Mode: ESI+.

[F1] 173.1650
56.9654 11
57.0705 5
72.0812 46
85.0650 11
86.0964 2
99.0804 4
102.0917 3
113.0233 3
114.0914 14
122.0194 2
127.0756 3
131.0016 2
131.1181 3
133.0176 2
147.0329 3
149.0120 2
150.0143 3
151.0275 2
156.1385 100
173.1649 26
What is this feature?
C9H21N2O+; most likely C9H20N2O as [M+H]+. No structure assigned. Confidence 0.96. Observed at 0.6 min.
Annotated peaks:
  57.0705 = C4H9+
  72.0812 = C4H10N+
  85.0650 = C5H9O+
  114.0914 = C6H12NO+
  156.1385 = C9H18NO+
  173.1649 = precursor

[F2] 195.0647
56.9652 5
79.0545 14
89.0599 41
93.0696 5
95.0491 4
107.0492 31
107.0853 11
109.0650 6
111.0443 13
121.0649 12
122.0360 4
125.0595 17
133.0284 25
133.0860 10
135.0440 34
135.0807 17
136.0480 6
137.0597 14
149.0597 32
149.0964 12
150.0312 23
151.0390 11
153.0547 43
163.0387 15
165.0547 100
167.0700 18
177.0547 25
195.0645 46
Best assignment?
The ion is C10H11O4+. Confidence 1.00. Observed at 0.7 min.
Annotated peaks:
  79.0545 = C6H7+
  93.0696 = C7H9+
  107.0492 = C7H7O+
  107.0853 = C8H11+
  109.0650 = C7H9O+
  111.0443 = C6H7O2+
  121.0649 = C8H9O+
  125.0595 = C7H9O2+
  133.0284 = C8H5O2+
  135.0440 = C8H7O2+
  137.0597 = C8H9O2+
  149.0597 = C9H9O2+
  150.0312 = C8H6O3+•
  151.0390 = C8H7O3+
  153.0547 = C8H9O3+
  163.0387 = C9H7O3+
  165.0547 = C9H9O3+
  167.0700 = C9H11O3+
  177.0547 = C10H9O3+
  195.0645 = precursor

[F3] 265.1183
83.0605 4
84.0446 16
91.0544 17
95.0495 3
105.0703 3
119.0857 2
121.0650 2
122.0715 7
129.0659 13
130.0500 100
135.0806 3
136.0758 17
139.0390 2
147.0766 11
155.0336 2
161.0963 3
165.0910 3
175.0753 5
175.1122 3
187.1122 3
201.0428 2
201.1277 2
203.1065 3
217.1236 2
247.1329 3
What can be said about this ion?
Tentative: Phenylacetylglutamine (C13H16N2O4, [M+H]+), N=C(O)CCC(N=C(O)Cc1ccccc1)C(=O)O, or a close isomer. Observed at 1.5 min.
Annotated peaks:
  83.0605 = C4H7N2+
  84.0446 = C4H6NO+
  91.0544 = C7H7+
  129.0659 = C5H9N2O2+
  130.0500 = C5H8NO3+
  136.0758 = C8H10NO+
  147.0766 = C5H11N2O3+

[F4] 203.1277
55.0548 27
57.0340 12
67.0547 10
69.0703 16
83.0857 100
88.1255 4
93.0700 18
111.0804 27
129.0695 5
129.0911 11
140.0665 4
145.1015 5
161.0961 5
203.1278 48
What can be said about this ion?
The ion is C10H19O4+. Confidence 1.00. Observed at 2.0 min.
Possible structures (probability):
  11% O=C(CCCCCCO)OCC(O)CO as [M+H-H2O]+ (in silico)
  4% 2,3-dihydroxypropyl hept-4-enoate, CCC=CCCC(=O)OCC(O)CO as [M+H]+
  85% not listed
Annotated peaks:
  55.0548 = C4H7+
  57.0340 = C3H5O+
  67.0547 = C5H7+
  69.0703 = C5H9+
  83.0857 = C6H11+
  93.0700 = C7H9+
  111.0804 = C7H11O+
  129.0911 = C7H13O2+
  203.1278 = precursor

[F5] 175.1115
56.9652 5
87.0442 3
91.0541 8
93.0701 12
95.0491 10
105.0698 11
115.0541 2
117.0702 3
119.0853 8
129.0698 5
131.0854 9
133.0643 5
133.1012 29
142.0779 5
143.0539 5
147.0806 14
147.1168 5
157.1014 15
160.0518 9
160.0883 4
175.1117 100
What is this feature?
The ion is C12H15O+. Confidence 1.00. Observed at 2.0 min.
Annotated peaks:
  91.0541 = C7H7+
  93.0701 = C7H9+
  95.0491 = C6H7O+
  105.0698 = C8H9+
  115.0541 = C9H7+
  117.0702 = C9H9+
  119.0853 = C9H11+
  129.0698 = C10H9+
  131.0854 = C10H11+
  133.0643 = C9H9O+
  133.1012 = C10H13+
  142.0779 = C11H10+•
  147.0806 = C10H11O+
  147.1168 = C11H15+
  157.1014 = C12H13+
  160.0883 = C11H12O+•
  175.1117 = precursor

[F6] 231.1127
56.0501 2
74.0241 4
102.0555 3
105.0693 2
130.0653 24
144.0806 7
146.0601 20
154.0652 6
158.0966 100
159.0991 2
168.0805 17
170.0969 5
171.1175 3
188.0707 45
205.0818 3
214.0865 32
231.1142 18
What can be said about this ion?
[M+H]+ of Tetrahydroharman-3-carboxylic acid (C13H14N2O2); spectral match. CC1NC(C(=O)O)Cc2c1[nH]c1ccccc21. Belongs to Harmala alkaloids. Observed at 2.1 min.
Annotated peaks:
  56.0501 = C3H6N+
  74.0241 = C2H4NO2+
  102.0555 = C4H8NO2+
  130.0653 = C9H8N+ indolylmethyl (quinolinium)
  144.0806 = C10H10N+
  146.0601 = C9H8NO+
  154.0652 = C11H8N+
  158.0966 = C11H12N+
  168.0805 = C12H10N+
  170.0969 = C12H12N+
  188.0707 = C11H10NO2+
  214.0865 = C13H12NO2+
  231.1142 = precursor

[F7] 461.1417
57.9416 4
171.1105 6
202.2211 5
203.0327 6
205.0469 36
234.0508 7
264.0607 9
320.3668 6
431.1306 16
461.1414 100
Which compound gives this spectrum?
C21H26NaO10+; most likely C21H26O10 as [M+Na]+. No structure assigned. Confidence 0.95. Observed at 2.3 min.
Annotated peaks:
  205.0469 = C9H10NaO4+
  234.0508 = C10H11NaO5+•
  264.0607 = C11H13NaO6+•
  431.1306 = C20H24NaO9+
  461.1414 = precursor

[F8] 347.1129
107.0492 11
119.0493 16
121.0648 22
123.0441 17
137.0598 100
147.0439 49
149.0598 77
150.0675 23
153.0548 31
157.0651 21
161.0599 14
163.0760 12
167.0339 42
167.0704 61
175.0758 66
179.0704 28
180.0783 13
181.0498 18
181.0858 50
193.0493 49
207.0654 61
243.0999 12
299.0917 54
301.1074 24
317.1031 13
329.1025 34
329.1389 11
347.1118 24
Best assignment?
The ion is C18H19O7+. Confidence 1.00. Observed at 2.4 min.
Possible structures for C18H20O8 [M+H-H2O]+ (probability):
  10% guaiacylglycerol-beta-vanillic acid ether, COc1cc(C(O)C(CO)Oc2ccc(C(=O)O)cc2OC)ccc1O
  90% not listed
Annotated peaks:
  107.0492 = C7H7O+
  119.0493 = C8H7O+
  121.0648 = C8H9O+
  123.0441 = C7H7O2+
  137.0598 = C8H9O2+
  147.0439 = C9H7O2+
  149.0598 = C9H9O2+
  150.0675 = C9H10O2+•
  153.0548 = C8H9O3+
  157.0651 = C11H9O+
  161.0599 = C10H9O2+
  163.0760 = C10H11O2+
  167.0339 = C8H7O4+
  167.0704 = C9H11O3+
  175.0758 = C11H11O2+
  179.0704 = C10H11O3+
  180.0783 = C10H12O3+•
  181.0498 = C9H9O4+
  181.0858 = C10H13O3+
  193.0493 = C10H9O4+
  207.0654 = C11H11O4+
  299.0917 = C17H15O5+
  301.1074 = C17H17O5+
  317.1031 = C17H17O6+
  329.1025 = C18H17O6+
  347.1118 = precursor

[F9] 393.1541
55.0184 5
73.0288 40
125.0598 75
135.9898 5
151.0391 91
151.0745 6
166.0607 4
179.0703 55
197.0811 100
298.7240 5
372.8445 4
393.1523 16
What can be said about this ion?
The ion is C20H25O8+. Class: Organooxygen compounds. Confidence 1.00. Observed at 2.4 min.
Annotated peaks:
  55.0184 = C3H3O+
  73.0288 = C3H5O2+
  125.0598 = C7H9O2+
  151.0391 = C8H7O3+
  151.0745 = C9H11O2+
  179.0703 = C10H11O3+
  197.0811 = C10H13O4+
  393.1523 = precursor

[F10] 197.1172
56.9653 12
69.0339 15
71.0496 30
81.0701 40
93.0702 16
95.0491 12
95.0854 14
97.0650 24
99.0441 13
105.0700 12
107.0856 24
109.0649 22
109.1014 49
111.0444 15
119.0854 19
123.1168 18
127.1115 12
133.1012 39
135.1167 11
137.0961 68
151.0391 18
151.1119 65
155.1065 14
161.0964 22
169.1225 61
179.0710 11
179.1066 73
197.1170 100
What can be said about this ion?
The ion is C11H17O3+. Confidence 1.00. Observed at 2.5 min.
Annotated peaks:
  69.0339 = C4H5O+
  71.0496 = C4H7O+
  81.0701 = C6H9+
  93.0702 = C7H9+
  95.0491 = C6H7O+
  95.0854 = C7H11+
  97.0650 = C6H9O+
  99.0441 = C5H7O2+
  105.0700 = C8H9+
  107.0856 = C8H11+
  109.0649 = C7H9O+
  109.1014 = C8H13+
  111.0444 = C6H7O2+
  119.0854 = C9H11+
  123.1168 = C9H15+
  127.1115 = C8H15O+
  133.1012 = C10H13+
  135.1167 = C10H15+
  137.0961 = C9H13O+
  151.1119 = C10H15O+
  155.1065 = C9H15O2+
  161.0964 = C11H13O+
  169.1225 = C10H17O2+
  179.1066 = C11H15O2+
  197.1170 = precursor

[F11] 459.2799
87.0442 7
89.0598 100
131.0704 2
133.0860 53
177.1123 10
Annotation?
The ion is C20H43O11+. Class: Organooxygen compounds. Confidence 0.99. Observed at 2.6 min.
Annotated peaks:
  87.0442 = C4H7O2+
  89.0598 = C4H9O2+
  133.0860 = C6H13O3+
  177.1123 = C8H17O4+

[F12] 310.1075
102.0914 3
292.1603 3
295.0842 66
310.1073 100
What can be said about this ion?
Ion formula probably C18H16NO4+. Confidence 0.86. Observed at 2.6 min.
Annotated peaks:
  295.0842 = C17H13NO4+•
  310.1073 = precursor

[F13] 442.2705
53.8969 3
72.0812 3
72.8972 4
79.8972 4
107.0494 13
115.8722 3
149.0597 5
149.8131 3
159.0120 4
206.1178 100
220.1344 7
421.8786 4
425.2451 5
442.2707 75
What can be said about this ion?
C25H36N3O4+; most likely C25H35N3O4 as [M+H]+. No structure assigned. Confidence 0.95. Observed at 2.6 min.
Possible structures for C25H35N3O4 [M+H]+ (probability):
  14% O=C(CCc1ccccc1O)NCCCCNCCCNC(=O)CCc1ccccc1O (in silico)
  86% not listed
Annotated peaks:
  107.0494 = C7H7O+
  149.0597 = C9H9O2+
  206.1178 = C12H16NO2+
  425.2451 = C25H33N2O4+
  442.2707 = precursor

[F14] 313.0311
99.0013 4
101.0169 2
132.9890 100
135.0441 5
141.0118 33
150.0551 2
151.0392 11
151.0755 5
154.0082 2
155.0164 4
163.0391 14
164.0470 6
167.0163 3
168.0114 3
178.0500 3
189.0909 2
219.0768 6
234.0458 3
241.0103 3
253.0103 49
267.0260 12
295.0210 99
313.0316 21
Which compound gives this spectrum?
C12H13N2O4S2+; most likely C12H12N2O4S2 as [M+H]+. No structure assigned. Confidence 0.96. Observed at 2.7 min.
Annotated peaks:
  132.9890 = C3H5N2S2+
  135.0441 = C8H7O2+
  141.0118 = C5H5N2OS+
  151.0392 = C8H7O3+
  151.0755 = C9H11O2+
  163.0391 = C9H7O3+
  219.0768 = C11H11N2O3+
  253.0103 = C10H9N2O2S2+
  267.0260 = C11H11N2O2S2+
  295.0210 = C12H11N2O3S2+
  313.0316 = precursor

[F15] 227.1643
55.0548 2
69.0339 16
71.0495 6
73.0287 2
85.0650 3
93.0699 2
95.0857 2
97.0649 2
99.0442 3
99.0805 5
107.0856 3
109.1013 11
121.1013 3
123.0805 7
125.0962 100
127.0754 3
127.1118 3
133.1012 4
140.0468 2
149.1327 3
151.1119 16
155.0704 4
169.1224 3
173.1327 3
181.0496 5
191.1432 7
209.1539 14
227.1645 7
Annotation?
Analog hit: 10-Hydroxydecanoic acid | O=C(O)CCCCCCCCCO | [M+H-H2O]+ | delta +56.0262 | +C3H4O. Ion formula C13H23O3+. Treat the relationship as a lead only. Observed at 2.8 min.
Annotated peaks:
  55.0548 = C4H7+
  69.0339 = C4H5O+
  71.0495 = C4H7O+
  85.0650 = C5H9O+
  93.0699 = C7H9+
  95.0857 = C7H11+
  97.0649 = C6H9O+
  99.0805 = C6H11O+
  107.0856 = C8H11+
  109.1013 = C8H13+
  123.0805 = C8H11O+
  125.0962 = C8H13O+
  127.0754 = C7H11O2+
  127.1118 = C8H15O+
  151.1119 = C10H15O+
  169.1224 = C10H17O2+
  191.1432 = C13H19O+
  209.1539 = C13H21O2+
  227.1645 = precursor

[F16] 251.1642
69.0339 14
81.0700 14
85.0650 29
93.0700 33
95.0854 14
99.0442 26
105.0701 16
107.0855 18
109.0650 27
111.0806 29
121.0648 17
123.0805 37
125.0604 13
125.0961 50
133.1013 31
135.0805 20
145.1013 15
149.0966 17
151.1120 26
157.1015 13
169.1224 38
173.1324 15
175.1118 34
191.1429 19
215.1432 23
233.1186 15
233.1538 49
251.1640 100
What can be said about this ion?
C15H23O3+; most likely C15H22O3 as [M+H]+. No structure assigned. Confidence 0.82. Observed at 2.9 min.
Annotated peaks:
  69.0339 = C4H5O+
  81.0700 = C6H9+
  85.0650 = C5H9O+
  93.0700 = C7H9+
  95.0854 = C7H11+
  99.0442 = C5H7O2+
  105.0701 = C8H9+
  107.0855 = C8H11+
  109.0650 = C7H9O+
  111.0806 = C7H11O+
  121.0648 = C8H9O+
  123.0805 = C8H11O+
  125.0604 = C7H9O2+
  125.0961 = C8H13O+
  133.1013 = C10H13+
  135.0805 = C9H11O+
  145.1013 = C11H13+
  149.0966 = C10H13O+
  151.1120 = C10H15O+
  157.1015 = C12H13+
  169.1224 = C10H17O2+
  173.1324 = C13H17+
  175.1118 = C12H15O+
  191.1429 = C13H19O+
  215.1432 = C15H19O+
  233.1538 = C15H21O2+
  251.1640 = precursor

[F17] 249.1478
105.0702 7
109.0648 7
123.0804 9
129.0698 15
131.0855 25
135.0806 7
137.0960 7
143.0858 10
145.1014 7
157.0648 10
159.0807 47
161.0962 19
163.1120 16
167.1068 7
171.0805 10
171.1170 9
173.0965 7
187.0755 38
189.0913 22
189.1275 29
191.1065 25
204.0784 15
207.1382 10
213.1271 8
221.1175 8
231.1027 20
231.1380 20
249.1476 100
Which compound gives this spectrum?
The ion is C15H21O3+. Confidence 1.00. Observed at 3.0 min.
Annotated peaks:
  105.0702 = C8H9+
  109.0648 = C7H9O+
  123.0804 = C8H11O+
  129.0698 = C10H9+
  131.0855 = C10H11+
  135.0806 = C9H11O+
  137.0960 = C9H13O+
  143.0858 = C11H11+
  145.1014 = C11H13+
  159.0807 = C11H11O+
  161.0962 = C11H13O+
  163.1120 = C11H15O+
  167.1068 = C10H15O2+
  171.0805 = C12H11O+
  171.1170 = C13H15+
  173.0965 = C12H13O+
  187.0755 = C12H11O2+
  189.0913 = C12H13O2+
  189.1275 = C13H17O+
  191.1065 = C12H15O2+
  207.1382 = C13H19O2+
  213.1271 = C15H17O+
  221.1175 = C13H17O3+
  231.1380 = C15H19O2+
  249.1476 = precursor

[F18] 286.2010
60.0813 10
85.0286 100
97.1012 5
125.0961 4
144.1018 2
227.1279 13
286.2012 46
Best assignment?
The ion is C15H28NO4+. Class: Fatty Acyls. Confidence 1.00. Observed at 3.1 min.
Annotated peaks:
  60.0813 = C3H10N+
  85.0286 = C4H5O2+
  97.1012 = C7H13+
  227.1279 = C12H19O4+
  286.2012 = precursor

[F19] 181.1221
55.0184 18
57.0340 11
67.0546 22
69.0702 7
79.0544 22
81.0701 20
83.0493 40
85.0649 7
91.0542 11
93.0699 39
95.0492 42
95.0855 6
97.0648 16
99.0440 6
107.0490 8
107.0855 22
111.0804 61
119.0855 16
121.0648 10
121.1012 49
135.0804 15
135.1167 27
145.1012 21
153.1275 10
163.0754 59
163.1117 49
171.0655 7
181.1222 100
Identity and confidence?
The ion is C11H17O2+. Confidence 1.00. Observed at 3.1 min.
Annotated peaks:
  55.0184 = C3H3O+
  57.0340 = C3H5O+
  67.0546 = C5H7+
  69.0702 = C5H9+
  79.0544 = C6H7+
  81.0701 = C6H9+
  83.0493 = C5H7O+
  85.0649 = C5H9O+
  91.0542 = C7H7+
  93.0699 = C7H9+
  95.0492 = C6H7O+
  95.0855 = C7H11+
  97.0648 = C6H9O+
  99.0440 = C5H7O2+
  107.0490 = C7H7O+
  107.0855 = C8H11+
  111.0804 = C7H11O+
  119.0855 = C9H11+
  121.0648 = C8H9O+
  121.1012 = C9H13+
  135.0804 = C9H11O+
  135.1167 = C10H15+
  145.1012 = C11H13+
  153.1275 = C10H17O+
  163.1117 = C11H15O+
  181.1222 = precursor

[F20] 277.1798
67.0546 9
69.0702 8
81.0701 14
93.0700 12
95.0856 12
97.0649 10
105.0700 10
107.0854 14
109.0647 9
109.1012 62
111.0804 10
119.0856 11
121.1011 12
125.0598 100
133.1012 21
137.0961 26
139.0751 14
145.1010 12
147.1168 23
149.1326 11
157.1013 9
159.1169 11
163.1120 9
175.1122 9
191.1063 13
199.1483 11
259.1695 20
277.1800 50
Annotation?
The ion is C17H25O3+. Confidence 1.00. Observed at 3.2 min.
Annotated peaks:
  67.0546 = C5H7+
  69.0702 = C5H9+
  81.0701 = C6H9+
  93.0700 = C7H9+
  95.0856 = C7H11+
  97.0649 = C6H9O+
  105.0700 = C8H9+
  107.0854 = C8H11+
  109.0647 = C7H9O+
  109.1012 = C8H13+
  111.0804 = C7H11O+
  119.0856 = C9H11+
  121.1011 = C9H13+
  125.0598 = C7H9O2+
  133.1012 = C10H13+
  137.0961 = C9H13O+
  139.0751 = C8H11O2+
  145.1010 = C11H13+
  147.1168 = C11H15+
  149.1326 = C11H17+
  157.1013 = C12H13+
  159.1169 = C12H15+
  163.1120 = C11H15O+
  175.1122 = C12H15O+
  191.1063 = C12H15O2+
  199.1483 = C15H19+
  259.1695 = C17H23O2+
  277.1800 = precursor

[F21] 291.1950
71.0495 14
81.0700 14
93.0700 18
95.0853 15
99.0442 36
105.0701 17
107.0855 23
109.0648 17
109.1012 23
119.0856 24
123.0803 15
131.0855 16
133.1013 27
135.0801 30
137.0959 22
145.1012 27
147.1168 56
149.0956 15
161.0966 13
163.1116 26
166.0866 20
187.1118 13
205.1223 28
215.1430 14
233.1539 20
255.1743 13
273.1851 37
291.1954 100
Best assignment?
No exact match. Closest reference: Dihydroartemisinin, CC1CCC2C(C)C(O)OC3OC4(C)CCC1C32OO4 ([M+H-2H2O]+ 249.1485), shifted by +42.0470 (+C3H6). That gives C18H27O3+. Treat the relationship as a lead only. Observed at 3.4 min.
Annotated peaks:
  71.0495 = C4H7O+
  81.0700 = C6H9+
  93.0700 = C7H9+
  95.0853 = C7H11+
  105.0701 = C8H9+
  107.0855 = C8H11+
  109.0648 = C7H9O+
  109.1012 = C8H13+
  119.0856 = C9H11+
  123.0803 = C8H11O+
  131.0855 = C10H11+
  133.1013 = C10H13+
  135.0801 = C9H11O+
  137.0959 = C9H13O+
  145.1012 = C11H13+
  147.1168 = C11H15+
  149.0956 = C10H13O+
  161.0966 = C11H13O+
  163.1116 = C11H15O+
  215.1430 = C15H19O+
  233.1539 = C15H21O2+
  255.1743 = C18H23O+
  273.1851 = C18H25O2+
  291.1954 = precursor

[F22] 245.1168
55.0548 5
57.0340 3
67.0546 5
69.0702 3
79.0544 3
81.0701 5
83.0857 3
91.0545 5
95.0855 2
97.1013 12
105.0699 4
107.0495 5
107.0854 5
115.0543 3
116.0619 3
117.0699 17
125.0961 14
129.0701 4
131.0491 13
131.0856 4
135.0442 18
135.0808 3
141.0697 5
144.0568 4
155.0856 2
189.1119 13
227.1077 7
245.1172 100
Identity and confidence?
The ion is C15H17O3+. Confidence 0.99. Observed at 3.4 min.
Annotated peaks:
  55.0548 = C4H7+
  57.0340 = C3H5O+
  67.0546 = C5H7+
  69.0702 = C5H9+
  79.0544 = C6H7+
  81.0701 = C6H9+
  83.0857 = C6H11+
  91.0545 = C7H7+
  95.0855 = C7H11+
  97.1013 = C7H13+
  105.0699 = C8H9+
  107.0495 = C7H7O+
  107.0854 = C8H11+
  115.0543 = C9H7+
  116.0619 = C9H8+•
  117.0699 = C9H9+
  125.0961 = C8H13O+
  129.0701 = C10H9+
  131.0491 = C9H7O+
  131.0856 = C10H11+
  135.0442 = C8H7O2+
  135.0808 = C9H11O+
  141.0697 = C11H9+
  144.0568 = C10H8O+•
  155.0856 = C12H11+
  227.1077 = C15H15O2+
  245.1172 = precursor

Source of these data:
Sample origin: Homo sapiens
Acquired on: Q Exactive
Sample: treatment: bacteriophage therapy with antibiotics; extract: ethanol-water (9:1); time: day 13; material: feces swab; method: C18 reverse phase, positive ESI, Q Exactive; clinical group: Staphylococcus aureus device infection
Title: Bacteriophage
Accession: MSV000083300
